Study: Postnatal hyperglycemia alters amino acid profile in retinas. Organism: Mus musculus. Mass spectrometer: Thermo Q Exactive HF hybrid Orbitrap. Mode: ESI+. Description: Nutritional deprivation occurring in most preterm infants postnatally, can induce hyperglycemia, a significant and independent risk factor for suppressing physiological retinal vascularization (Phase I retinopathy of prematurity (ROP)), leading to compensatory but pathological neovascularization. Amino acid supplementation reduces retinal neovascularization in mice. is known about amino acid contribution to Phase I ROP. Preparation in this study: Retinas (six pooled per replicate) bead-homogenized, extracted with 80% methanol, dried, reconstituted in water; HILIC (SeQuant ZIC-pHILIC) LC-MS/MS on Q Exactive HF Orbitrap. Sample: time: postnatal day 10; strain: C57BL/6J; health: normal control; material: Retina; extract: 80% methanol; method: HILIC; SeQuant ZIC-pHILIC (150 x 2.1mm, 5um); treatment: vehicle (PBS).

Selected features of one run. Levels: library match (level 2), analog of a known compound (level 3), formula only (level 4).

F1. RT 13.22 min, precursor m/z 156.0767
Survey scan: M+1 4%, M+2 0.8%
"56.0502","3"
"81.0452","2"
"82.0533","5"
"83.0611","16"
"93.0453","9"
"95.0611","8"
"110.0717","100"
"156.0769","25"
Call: [M+H]+, C6H9N3O2, NC(Cc1cnc[nH]1)C(=O)O, histidine [level 2] A positional isomer or stereoisomer could give the same spectrum. Class: Carboxylic acids and derivatives.
Peak assignments: 156.0769: precursor | 110.0717: C5H8N3+ histidine immonium | 95.0611: C5H7N2+ (loss of CH3NO2) | 93.0453: C5H5N2+ (loss of CH5NO2) | 83.0611: C4H7N2+ (loss of C2H3NO2) | 81.0452: C4H5N2+ (loss of C2H5NO2) | 56.0502: C3H6N+

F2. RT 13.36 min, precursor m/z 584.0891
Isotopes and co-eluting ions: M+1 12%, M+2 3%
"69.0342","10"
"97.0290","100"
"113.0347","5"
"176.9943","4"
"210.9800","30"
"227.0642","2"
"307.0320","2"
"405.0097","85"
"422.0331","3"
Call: C15H24N2O17P2, [M+NH4]+: Uridine diphosphate glucose or an isomer (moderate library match). O=c1ccn(C2OC(COP(=O)(O)OP(=O)(O)OC3OC(CO)C(O)C(O)C3O)C(O)C2O)c(=O)[nH]1.
Peak assignments: 405.0097: C9H15N2O12P2+ | 176.9943: C5H6O5P+ | 113.0347: C4H5N2O2+ | 97.0290: C5H5O2+

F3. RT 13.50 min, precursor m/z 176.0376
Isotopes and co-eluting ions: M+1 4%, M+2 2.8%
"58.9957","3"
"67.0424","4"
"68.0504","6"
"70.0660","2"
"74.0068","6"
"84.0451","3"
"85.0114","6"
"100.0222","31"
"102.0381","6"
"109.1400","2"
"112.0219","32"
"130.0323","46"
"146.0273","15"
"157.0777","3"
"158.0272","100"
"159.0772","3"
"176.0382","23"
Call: C6H10NO3S+; most likely C6H9NO3S as [M+H]+. No structure assigned. Class: Carboxylic acids and derivatives.
Peak assignments: 176.0382: precursor | 158.0272: C6H8NO2S+ (loss of H2O) | 146.0273: C5H8NO2S+ (loss of CH2O) | 130.0323: C5H8NOS+ (loss of CH2O2) | 112.0219: C5H6NS+ (loss of CH2O2 + H2O) | 102.0381: C4H8NS+ (loss of C2H2O3) | 100.0222: C4H6NS+ (loss of C2H4O3) | 85.0114: C4H5S+ (loss of C2H5NO3) | 74.0068: C2H4NS+ | 68.0504: C4H6N+
Candidates for C6H9NO3S [M+H]+, with the chance of each: O=C(O)C1CSC(CCO)=N1 0.12 | O=CC1CSCC(C(=O)O)N1 (in silico) 0.07 | something else 0.81

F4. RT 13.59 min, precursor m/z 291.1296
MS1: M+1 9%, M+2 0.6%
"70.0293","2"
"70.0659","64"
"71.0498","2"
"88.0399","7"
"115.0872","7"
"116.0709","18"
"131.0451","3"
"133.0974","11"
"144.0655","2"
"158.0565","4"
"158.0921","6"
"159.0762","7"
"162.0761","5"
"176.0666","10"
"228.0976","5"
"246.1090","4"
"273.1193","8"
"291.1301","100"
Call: Formula C10H18N4O6, ion [M+H]+. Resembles Argininosuccinic acid (C(=O)(O)C(N)CCCNC(=N)NC(CC(=O)O)C(=O)O) but not peak for peak; possibly an isomer.
Peak assignments: 291.1301: precursor | 273.1193: C10H17N4O5+ (loss of H2O) | 246.1090: C9H16N3O5+ (loss of CH3NO) | 228.0976: C9H14N3O4+ (loss of CH5NO2) | 176.0666: C5H10N3O4+ | 159.0762: C6H11N2O3+ | 158.0565: C5H8N3O3+ | 133.0974: C5H13N2O2+ | 131.0451: C4H7N2O3+ | 116.0709: C5H10NO2+ | 115.0872: C5H11N2O+ | 88.0399: C3H6NO2+ | 70.0659: C4H8N+

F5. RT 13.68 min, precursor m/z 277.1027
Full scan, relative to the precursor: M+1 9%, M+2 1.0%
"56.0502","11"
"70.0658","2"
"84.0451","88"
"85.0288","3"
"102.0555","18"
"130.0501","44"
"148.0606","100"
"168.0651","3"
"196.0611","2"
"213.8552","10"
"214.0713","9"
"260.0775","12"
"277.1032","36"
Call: [M+H]+, C10H16N2O7, NC(CCC(=O)NC(CCC(=O)O)C(=O)O)C(=O)O, .gamma.-Glutamyl-L-glutamic Acid [level 2] No standard was run, so an isomer is possible.
Peak assignments: 277.1032: precursor | 260.0775: C10H14NO7+ (loss of NH3) | 214.0713: C9H12NO5+ (loss of CH5NO2) | 196.0611: C9H10NO4+ (loss of CH7NO3) | 168.0651: C8H10NO3+ | 148.0606: C5H10NO4+ | 130.0501: C5H8NO3+ | 102.0555: C4H8NO2+ | 85.0288: C4H5O2+ | 84.0451: C4H6NO+ | 70.0658: C4H8N+ | 56.0502: C3H6N+

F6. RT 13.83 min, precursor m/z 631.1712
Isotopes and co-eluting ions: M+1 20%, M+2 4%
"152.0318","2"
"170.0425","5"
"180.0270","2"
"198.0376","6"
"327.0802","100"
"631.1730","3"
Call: Composition C22H32N4NaO16+; not identified further.
Peak assignments: 631.1730: precursor | 198.0376: C6H9NNaO5+ | 170.0425: C5H9NNaO4+

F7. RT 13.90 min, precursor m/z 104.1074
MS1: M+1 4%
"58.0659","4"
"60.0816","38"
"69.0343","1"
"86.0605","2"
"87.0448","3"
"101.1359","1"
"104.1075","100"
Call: [M]+ of C5H14NO: Choline, C[N+](C)(C)CCO. Class: Organonitrogen compounds.
Peak assignments: 104.1075: precursor | 60.0816: C3H10N+ protonated trimethylamine | 58.0659: C3H8N+ dimethyliminium
Candidates for C5H14NO [M]+, with the chance of each: Choline, C[N+](C)(C)CCO 0.92 | something else 0.08

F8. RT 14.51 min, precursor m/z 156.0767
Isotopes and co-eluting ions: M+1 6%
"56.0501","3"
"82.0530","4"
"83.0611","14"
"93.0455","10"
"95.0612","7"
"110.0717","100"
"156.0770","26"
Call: [M+H]+, C6H9N3O2, NC(Cc1cnc[nH]1)C(=O)O, histidine [level 2]. Belongs to Organic acids and derivatives > Carboxylic acids and derivatives.
Peak assignments: 156.0770: precursor | 110.0717: C5H8N3+ histidine immonium | 95.0612: C5H7N2+ (loss of CH3NO2) | 93.0455: C5H5N2+ (loss of CH5NO2) | 83.0611: C4H7N2+ (loss of C2H3NO2) | 56.0501: C3H6N+

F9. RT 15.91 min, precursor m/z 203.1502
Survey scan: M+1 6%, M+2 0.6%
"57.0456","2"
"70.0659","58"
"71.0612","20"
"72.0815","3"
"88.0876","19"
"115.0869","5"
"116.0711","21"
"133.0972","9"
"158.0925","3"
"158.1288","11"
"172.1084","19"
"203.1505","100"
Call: Symmetric dimethylarginine, C8H18N4O2, [M+H]+, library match (level 2). SMILES CN=C(NC)NCCCC(N)C(=O)O The isomer N,N-dimethylarginine (CN(C)C(=N)NCCCC(N)C(=O)O) fits about as well. Compound class: Organic acids and derivatives / Carboxylic acids and derivatives.
Peak assignments: 203.1505: precursor | 172.1084: C7H14N3O2+ (loss of CH5N) | 158.1288: C7H16N3O+ (loss of CH3NO) | 133.0972: C5H13N2O2+ (loss of C3H6N2) | 116.0711: C5H10NO2+ (loss of C3H9N3) | 115.0869: C5H11N2O+ (loss of C3H8N2O) | 88.0876: C3H10N3+ | 72.0815: C4H10N+ | 71.0612: C3H7N2+ | 70.0659: C4H8N+ | 57.0456: C2H5N2+

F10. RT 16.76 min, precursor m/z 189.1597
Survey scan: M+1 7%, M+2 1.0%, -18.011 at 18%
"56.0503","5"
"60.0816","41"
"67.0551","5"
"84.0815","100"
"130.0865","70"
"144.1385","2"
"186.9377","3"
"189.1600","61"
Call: Neutral formula C9H20N2O2 ([M+H]+); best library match Nepsilon,nepsilon,nepsilon-trimethyllysine, SMILES C[N+](C)(C)CCCCC(N)C(=O)[O-]. Stereochemistry is not determined.
Peak assignments: 189.1600: precursor | 144.1385: C8H18NO+ (loss of CH3NO) | 130.0865: C6H12NO2+ (loss of C3H9N) | 84.0815: C5H10N+ | 67.0551: C5H7+ | 60.0816: C3H10N+ protonated trimethylamine | 56.0503: C3H6N+

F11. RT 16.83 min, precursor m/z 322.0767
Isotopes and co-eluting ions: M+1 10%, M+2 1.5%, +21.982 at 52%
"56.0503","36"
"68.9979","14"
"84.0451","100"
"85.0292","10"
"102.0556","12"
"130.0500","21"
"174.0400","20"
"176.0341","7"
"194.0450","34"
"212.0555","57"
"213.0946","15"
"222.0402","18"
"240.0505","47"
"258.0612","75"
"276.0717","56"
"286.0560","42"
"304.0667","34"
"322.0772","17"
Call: Composition C11H16NO10+; not identified further. Class: Carboxylic acids and derivatives.
Peak assignments: 322.0772: precursor | 304.0667: C11H14NO9+ (loss of H2O) | 286.0560: C11H12NO8+ (loss of 2 H2O) | 276.0717: C10H14NO8+ (loss of CH2O2) | 258.0612: C10H12NO7+ (loss of CH2O2 + H2O) | 240.0505: C10H10NO6+ (loss of CH6O4) | 222.0402: C10H8NO5+ | 212.0555: C9H10NO5+ | 194.0450: C9H8NO4+ | 176.0341: C9H6NO3+ | 174.0400: C6H8NO5+ | 130.0500: C5H8NO3+ | 102.0556: C4H8NO2+ | 85.0292: C4H5O2+ | 84.0451: C4H6NO+ | 68.9979: C3HO2+ | 56.0503: C3H6N+

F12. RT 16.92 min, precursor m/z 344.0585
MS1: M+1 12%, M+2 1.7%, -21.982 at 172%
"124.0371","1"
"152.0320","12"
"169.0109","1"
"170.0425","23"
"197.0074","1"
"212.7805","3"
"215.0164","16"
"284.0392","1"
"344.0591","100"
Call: C11H15NNaO10+; most likely C11H15NO10 as [M+Na]+. No structure assigned. Class: Carboxylic acids and derivatives.
Peak assignments: 344.0591: precursor | 284.0392: C9H11NNaO8+ (loss of C2H4O2) | 215.0164: C6H8NaO7+ | 170.0425: C5H9NNaO4+ | 152.0320: C5H7NNaO3+ | 124.0371: C4H7NNaO2+
Candidates for C11H15NO10 [M+Na]+, with the chance of each: O=C(O)CCC(NC(=O)CC(O)(CC(=O)O)C(=O)O)C(=O)O 0.16 | O=C(O)CCC(NC(=O)C(O)(CC(=O)O)CC(=O)O)C(=O)O 0.05 | NC(CCC(=O)OC(CC(=O)O)(CC(=O)O)C(=O)O)C(=O)O 0.05 | NC(CCC(=O)O)C(=O)OC(CC(=O)O)(CC(=O)O)C(=O)O 0.04 | something else 0.70

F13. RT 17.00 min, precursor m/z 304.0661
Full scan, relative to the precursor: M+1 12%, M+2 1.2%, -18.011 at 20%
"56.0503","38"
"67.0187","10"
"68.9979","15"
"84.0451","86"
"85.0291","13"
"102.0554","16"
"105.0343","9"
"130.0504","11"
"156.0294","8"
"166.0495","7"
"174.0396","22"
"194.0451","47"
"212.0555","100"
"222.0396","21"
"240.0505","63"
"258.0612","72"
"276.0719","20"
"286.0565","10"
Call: Composition C11H14NO9+; not identified further. Class: Carboxylic acids and derivatives.
Peak assignments: 286.0565: C11H12NO8+ (loss of H2O) | 276.0719: C10H14NO8+ (loss of CO) | 258.0612: C10H12NO7+ (loss of CH2O2) | 240.0505: C10H10NO6+ (loss of CH2O2 + H2O) | 222.0396: C10H8NO5+ (loss of CH6O4) | 212.0555: C9H10NO5+ (loss of C2H4O4) | 194.0451: C9H8NO4+ | 174.0396: C6H8NO5+ | 166.0495: C8H8NO3+ | 156.0294: C6H6NO4+ | 130.0504: C5H8NO3+ | 105.0343: C7H5O+ | 102.0554: C4H8NO2+ | 85.0291: C4H5O2+ | 84.0451: C4H6NO+ | 68.9979: C3HO2+ | 67.0187: C4H3O+ | 56.0503: C3H6N+

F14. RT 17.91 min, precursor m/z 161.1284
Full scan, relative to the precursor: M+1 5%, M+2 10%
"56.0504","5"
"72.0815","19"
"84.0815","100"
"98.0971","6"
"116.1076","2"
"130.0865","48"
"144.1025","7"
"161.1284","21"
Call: [M+H]+, C7H16N2O2, CNCCCCC(N)C(=O)O, N-Methyllysine [level 2]. Compound class: Carboxylic acids and derivatives.
Peak assignments: 161.1284: precursor | 144.1025: C7H14NO2+ (loss of NH3) | 130.0865: C6H12NO2+ (loss of CH5N) | 116.1076: C6H14NO+ (loss of CH3NO) | 98.0971: C6H12N+ (loss of CH5NO2) | 84.0815: C5H10N+ (loss of C2H7NO2) | 56.0504: C3H6N+

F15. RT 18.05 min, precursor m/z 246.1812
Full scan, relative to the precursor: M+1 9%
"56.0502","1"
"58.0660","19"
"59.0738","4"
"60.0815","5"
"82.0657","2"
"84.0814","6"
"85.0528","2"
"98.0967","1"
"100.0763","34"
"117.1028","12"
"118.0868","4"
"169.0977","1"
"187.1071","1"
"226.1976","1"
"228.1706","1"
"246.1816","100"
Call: Composition C11H24N3O3+; not identified further. Class: Carboxylic acids and derivatives.
Peak assignments: 246.1816: precursor | 118.0868: C5H12NO2+ | 117.1028: C5H13N2O+ | 100.0763: C5H10NO+ | 84.0814: C5H10N+ | 82.0657: C5H8N+ | 60.0815: C3H10N+ | 58.0660: C3H8N+
Candidates for C11H24N3O3 [M]+, with the chance of each: C[N+](C)(C)CC(=O)NCCCCC(N)C(=O)O 0.22 | C[N+](C)(C)CC(=O)NC(CCCCN)C(=O)O (in silico) 0.12 | something else 0.66

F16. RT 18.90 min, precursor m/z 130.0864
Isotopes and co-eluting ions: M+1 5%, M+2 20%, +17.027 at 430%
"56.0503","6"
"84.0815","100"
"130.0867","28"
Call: Composition C6H12NO2+; not identified further.
Peak assignments: 130.0867: precursor | 84.0815: C5H10N+ (loss of CH2O2) | 56.0503: C3H6N+ (loss of C3H6O2)

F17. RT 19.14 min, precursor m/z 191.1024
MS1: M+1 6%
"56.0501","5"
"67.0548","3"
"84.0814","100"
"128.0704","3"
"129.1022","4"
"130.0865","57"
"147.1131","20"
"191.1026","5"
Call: Composition C7H15N2O4+; not identified further. Class: Carboxylic acids and derivatives.
Peak assignments: 191.1026: precursor | 147.1131: C6H15N2O2+ (loss of CO2) | 130.0865: C6H12NO2+ (loss of CH3NO2) | 129.1022: C6H13N2O+ (loss of CH2O3) | 84.0814: C5H10N+ | 56.0501: C3H6N+
Candidates for C7H14N2O4 [M+H]+, with the chance of each: 6-amino-2-(carboxyamino)hexanoic acid, NCCCCC(NC(=O)O)C(=O)O 0.24 | Lysine Nz-Carboxylic Acid, NC(CCCCNC(=O)O)C(=O)O 0.13 | something else 0.63

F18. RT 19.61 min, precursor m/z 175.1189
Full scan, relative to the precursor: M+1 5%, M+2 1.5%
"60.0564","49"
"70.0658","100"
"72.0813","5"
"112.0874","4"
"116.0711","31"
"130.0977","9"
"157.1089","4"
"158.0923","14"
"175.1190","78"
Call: Putatively Arginine (C6H14N4O2, [M+H]+): N=C(N)NCCCC(N)C(=O)O No standard was run, so an isomer is possible. Compound class: Organic acids and derivatives / Carboxylic acids and derivatives.
Peak assignments: 175.1190: precursor | 158.0923: C6H12N3O2+ (loss of NH3) | 130.0977: C5H12N3O+ (loss of CH3NO) | 116.0711: C5H10NO2+ (loss of CH5N3) | 112.0874: C5H10N3+ (loss of CH5NO2) | 72.0813: C4H10N+ | 70.0658: C4H8N+

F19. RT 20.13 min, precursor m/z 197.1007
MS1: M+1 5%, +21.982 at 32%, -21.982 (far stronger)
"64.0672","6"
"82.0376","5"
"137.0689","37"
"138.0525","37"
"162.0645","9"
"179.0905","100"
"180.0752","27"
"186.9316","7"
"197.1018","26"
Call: [M+Na]+, C6H14N4O2, N=C(N)NCCCC(N)C(=O)O, Arginine [level 2] A positional isomer or stereoisomer could give the same spectrum.
Peak assignments: 197.1018: precursor | 180.0752: C6H11N3NaO2+ (loss of NH3) | 179.0905: C6H12N4NaO+ (loss of H2O) | 138.0525: C5H9NNaO2+ (loss of CH5N3) | 137.0689: C5H10N2NaO+ (loss of CH4N2O)

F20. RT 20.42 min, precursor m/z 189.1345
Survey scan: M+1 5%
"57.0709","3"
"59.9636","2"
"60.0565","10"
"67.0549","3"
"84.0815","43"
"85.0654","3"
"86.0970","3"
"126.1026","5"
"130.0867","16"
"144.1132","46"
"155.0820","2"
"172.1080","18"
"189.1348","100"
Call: [M+H]+ of Homoarginine (C7H16N4O2); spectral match. N=C(N)NCCCCC(N)C(=O)O No standard was run, so an isomer is possible.
Peak assignments: 189.1348: precursor | 172.1080: C7H14N3O2+ (loss of NH3) | 144.1132: C6H14N3O+ (loss of CH3NO) | 130.0867: C6H12NO2+ (loss of CH5N3) | 126.1026: C6H12N3+ (loss of CH5NO2) | 86.0970: C5H12N+ | 85.0654: C5H9O+ | 84.0815: C5H10N+

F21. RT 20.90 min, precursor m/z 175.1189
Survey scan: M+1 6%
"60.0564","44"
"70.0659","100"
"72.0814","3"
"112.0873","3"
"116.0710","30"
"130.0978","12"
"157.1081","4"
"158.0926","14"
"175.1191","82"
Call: Arginine, C6H14N4O2, [M+H]+, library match (level 2). SMILES N=C(N)NCCCC(N)C(=O)O Stereochemistry is not determined.
Peak assignments: 175.1191: precursor | 158.0926: C6H12N3O2+ (loss of NH3) | 130.0978: C5H12N3O+ (loss of CH3NO) | 116.0710: C5H10NO2+ (loss of CH5N3) | 112.0873: C5H10N3+ (loss of CH5NO2) | 72.0814: C4H10N+ | 70.0659: C4H8N+
